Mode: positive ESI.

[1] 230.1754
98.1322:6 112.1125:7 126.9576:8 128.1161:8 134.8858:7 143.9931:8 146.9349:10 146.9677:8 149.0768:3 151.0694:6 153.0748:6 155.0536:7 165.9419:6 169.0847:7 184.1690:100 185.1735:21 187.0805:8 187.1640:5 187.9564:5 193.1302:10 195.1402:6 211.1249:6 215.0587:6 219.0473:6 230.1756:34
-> Fragment formulas: 184.1690 C11H22NO+, 112.1125 C7H14N+. Ion formula C12H24NO3+; adduct and structure open. Observed at 3.1 min.

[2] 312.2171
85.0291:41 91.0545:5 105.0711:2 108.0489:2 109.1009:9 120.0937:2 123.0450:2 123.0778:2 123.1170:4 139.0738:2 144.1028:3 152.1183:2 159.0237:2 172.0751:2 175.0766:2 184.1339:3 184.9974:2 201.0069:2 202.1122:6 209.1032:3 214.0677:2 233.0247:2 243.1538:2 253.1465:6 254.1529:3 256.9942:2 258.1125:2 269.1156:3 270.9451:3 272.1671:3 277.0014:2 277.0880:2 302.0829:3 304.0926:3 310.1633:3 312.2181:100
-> Ion formula C17H30NO4+; adduct and structure open. Observed at 4.6 min.

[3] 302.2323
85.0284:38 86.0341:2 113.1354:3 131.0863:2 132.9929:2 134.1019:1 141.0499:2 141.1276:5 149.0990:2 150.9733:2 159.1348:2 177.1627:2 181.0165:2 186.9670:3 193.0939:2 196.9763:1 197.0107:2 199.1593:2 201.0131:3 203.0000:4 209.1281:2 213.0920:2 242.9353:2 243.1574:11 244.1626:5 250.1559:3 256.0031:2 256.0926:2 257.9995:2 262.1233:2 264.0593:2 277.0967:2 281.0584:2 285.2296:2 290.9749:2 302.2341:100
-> Ion formula C16H32NO4+; adduct and structure open. Class: Fatty Acyls. Observed at 4.7 min.

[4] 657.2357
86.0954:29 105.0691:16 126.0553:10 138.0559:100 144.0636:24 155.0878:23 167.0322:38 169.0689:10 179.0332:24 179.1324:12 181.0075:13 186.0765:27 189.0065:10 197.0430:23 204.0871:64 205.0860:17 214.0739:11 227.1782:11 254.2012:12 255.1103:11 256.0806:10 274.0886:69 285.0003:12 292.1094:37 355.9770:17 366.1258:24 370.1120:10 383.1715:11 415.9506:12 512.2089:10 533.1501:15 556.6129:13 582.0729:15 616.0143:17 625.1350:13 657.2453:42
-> Ion formula C25H41N2O18+; adduct and structure open. Observed at 5.1 min.
Ranked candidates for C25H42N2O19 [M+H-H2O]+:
  0.10 Adgggg, CC(=O)NC1C(O)CC(OC2C(O)C(CO)OC(OC3C(O)C(CO)OC(O)C3NC(C)=O)C2O)(C(=O)O)OC1C(O)C(O)CO
  0.09 6'-SLN, CC(=O)NC1C(O)OC(CO)C(OC2OC(COC3(C(=O)O)CC(O)C(NC(C)=O)C(C(O)C(O)CO)O3)C(O)C(O)C2O)C1O
  0.81 none of these

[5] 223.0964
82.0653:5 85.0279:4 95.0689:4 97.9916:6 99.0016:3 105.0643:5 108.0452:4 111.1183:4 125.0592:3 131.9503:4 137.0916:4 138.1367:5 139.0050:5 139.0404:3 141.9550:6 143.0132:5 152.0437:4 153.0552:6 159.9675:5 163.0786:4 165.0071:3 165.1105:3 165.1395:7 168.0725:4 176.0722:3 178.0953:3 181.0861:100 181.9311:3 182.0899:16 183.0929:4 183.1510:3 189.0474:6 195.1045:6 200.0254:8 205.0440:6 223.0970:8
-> Ion formula C12H15O4+; adduct and structure open. Observed at 5.3 min.
Ranked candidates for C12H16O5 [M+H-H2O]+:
  0.30 CMPF, CCCc1oc(CCC(=O)O)c(C(=O)O)c1C
  0.70 none of these

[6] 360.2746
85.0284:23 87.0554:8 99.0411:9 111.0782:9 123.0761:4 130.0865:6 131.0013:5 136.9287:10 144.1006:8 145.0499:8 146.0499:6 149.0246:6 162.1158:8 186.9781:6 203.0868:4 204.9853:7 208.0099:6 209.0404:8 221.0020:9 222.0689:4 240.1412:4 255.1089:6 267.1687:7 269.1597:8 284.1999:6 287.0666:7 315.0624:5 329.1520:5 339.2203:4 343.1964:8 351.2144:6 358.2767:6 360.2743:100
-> acylcarnitine; CAR 12:0;O; C19H37NO5; [M+H]+. Observed at 5.6 min.

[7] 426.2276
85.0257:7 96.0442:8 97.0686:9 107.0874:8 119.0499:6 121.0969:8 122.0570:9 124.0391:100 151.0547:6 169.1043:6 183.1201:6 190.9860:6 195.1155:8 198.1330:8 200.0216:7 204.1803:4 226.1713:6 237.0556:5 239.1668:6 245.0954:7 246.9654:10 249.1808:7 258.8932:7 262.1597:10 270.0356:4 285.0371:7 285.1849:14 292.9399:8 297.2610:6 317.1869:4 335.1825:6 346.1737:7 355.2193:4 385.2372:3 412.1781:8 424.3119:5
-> Ion formula C25H32NO5+; adduct and structure open. Observed at 5.6 min.

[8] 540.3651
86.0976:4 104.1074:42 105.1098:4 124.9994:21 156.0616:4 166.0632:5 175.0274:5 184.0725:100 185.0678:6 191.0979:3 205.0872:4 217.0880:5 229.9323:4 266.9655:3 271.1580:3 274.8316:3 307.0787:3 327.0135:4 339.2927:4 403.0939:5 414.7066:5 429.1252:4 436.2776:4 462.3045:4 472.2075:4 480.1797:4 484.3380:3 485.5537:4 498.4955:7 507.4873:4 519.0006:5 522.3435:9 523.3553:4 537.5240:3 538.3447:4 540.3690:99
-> Fragment formulas: 184.0725 C5H15NO4P+, 104.1074 C5H14NO+. Ion formula C26H55NO8P+; adduct and structure open. Class: Glycerophospholipids. Observed at 6.6 min.

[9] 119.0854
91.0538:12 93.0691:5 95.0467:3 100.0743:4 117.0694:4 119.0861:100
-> Ion formula C9H11+; adduct and structure open. Observed at 6.8 min.

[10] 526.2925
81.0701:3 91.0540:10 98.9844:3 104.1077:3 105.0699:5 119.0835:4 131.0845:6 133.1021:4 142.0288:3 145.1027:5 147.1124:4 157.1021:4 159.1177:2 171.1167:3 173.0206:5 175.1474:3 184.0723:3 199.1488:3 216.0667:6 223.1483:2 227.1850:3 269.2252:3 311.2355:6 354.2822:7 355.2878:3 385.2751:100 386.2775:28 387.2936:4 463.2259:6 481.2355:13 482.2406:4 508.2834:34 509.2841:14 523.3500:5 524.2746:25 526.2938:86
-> Fragment formulas: 508.2834 C27H43NO6P+, 385.2751 C25H37O3+. [M+H]+ of LPE 22:6, C27H44NO7P (rule-based lipid annotation). Observed at 7.5 min.

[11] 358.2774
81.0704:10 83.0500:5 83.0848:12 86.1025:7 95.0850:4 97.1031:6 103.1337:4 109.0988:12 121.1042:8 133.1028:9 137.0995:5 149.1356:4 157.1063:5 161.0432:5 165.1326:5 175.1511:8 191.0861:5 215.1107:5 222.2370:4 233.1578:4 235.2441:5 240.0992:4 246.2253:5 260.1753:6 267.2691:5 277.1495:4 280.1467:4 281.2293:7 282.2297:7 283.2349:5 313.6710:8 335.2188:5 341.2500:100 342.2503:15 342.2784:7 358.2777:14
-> Ion formula C20H40NO2S+; adduct and structure open. Observed at 7.7 min.

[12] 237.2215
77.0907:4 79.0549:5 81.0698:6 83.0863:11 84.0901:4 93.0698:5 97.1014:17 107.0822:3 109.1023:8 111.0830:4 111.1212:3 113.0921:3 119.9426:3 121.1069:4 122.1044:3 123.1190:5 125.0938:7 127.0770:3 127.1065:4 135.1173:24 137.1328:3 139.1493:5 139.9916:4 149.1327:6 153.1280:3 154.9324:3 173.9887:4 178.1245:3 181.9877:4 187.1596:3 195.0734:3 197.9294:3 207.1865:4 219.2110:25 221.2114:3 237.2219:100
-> Ion formula C16H29O+; adduct and structure open. Observed at 9.8 min.
Ranked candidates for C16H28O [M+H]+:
  0.10 Ambroxide, CC1(C)CCCC2(C)C1CCC1(C)OCCC12
  0.90 none of these

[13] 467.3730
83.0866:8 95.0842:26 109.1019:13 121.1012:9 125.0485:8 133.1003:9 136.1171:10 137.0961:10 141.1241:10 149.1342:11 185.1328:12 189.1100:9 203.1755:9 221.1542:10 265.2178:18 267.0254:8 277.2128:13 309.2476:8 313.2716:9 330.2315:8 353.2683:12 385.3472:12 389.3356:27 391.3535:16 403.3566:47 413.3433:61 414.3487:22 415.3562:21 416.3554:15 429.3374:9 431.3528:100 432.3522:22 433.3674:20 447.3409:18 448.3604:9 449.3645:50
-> Ion formula C28H51O5+; adduct and structure open. Observed at 9.8 min.

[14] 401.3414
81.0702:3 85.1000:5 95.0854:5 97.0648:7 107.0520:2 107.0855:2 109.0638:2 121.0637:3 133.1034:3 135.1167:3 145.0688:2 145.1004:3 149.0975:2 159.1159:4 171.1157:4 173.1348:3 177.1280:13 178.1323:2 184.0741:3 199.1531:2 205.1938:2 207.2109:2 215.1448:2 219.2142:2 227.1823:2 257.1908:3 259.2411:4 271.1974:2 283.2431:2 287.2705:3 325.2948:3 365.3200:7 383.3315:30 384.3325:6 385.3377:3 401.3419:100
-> Assigned ions: 383.3315 C27H43O+, 365.3200 C27H41+, 259.2411 C19H31+, 177.1280 C12H17O+, 97.0648 C6H9O+, 95.0854 C7H11+. Ion formula C27H45O2+; adduct and structure open. Class: Steroids and steroid derivatives. Observed at 11.1 min.
Ranked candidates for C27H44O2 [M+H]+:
  0.25 alfacalcidol, C=C1C(=CC=C2CCCC3(C)C2CCC3C(C)CCCC(C)C)CC(O)CC1O
  0.05 Colestolone, CC(C)CCCC(C)C1CC(=O)C2=C3CCC4CC(O)CCC4(C)C3CCC21C
  0.05 7alpha-Hydroxy-4-cholesten-3-one, CC(C)CCCC(C)C1CCC2C3C(O)C=C4CC(=O)CCC4(C)C3CCC12C
  0.04 7-alpha-hydroxy-4-cholesten-3-one, CC(C)CCCC(C)C1CCC2C3C(O)CC4=CC(=O)CCC4(C)C3CCC12C
  0.61 none of these

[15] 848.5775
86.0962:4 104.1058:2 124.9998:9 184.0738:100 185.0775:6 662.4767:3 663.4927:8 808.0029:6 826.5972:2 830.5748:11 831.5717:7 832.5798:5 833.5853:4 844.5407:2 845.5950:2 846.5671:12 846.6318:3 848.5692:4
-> Ion formula C46H84NNaO9P+; adduct and structure open. Another ion of the same compound would help confirm this. Observed at 11.8 min.

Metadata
Organism: Homo sapiens
MS platform: maXis 4G
Preparation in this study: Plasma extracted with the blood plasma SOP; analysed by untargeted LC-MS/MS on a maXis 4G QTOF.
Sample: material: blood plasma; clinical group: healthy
Dataset: Nobel twin study blood plasma
Tags: blood, serum, twins, NAFLD, Cirrhosis
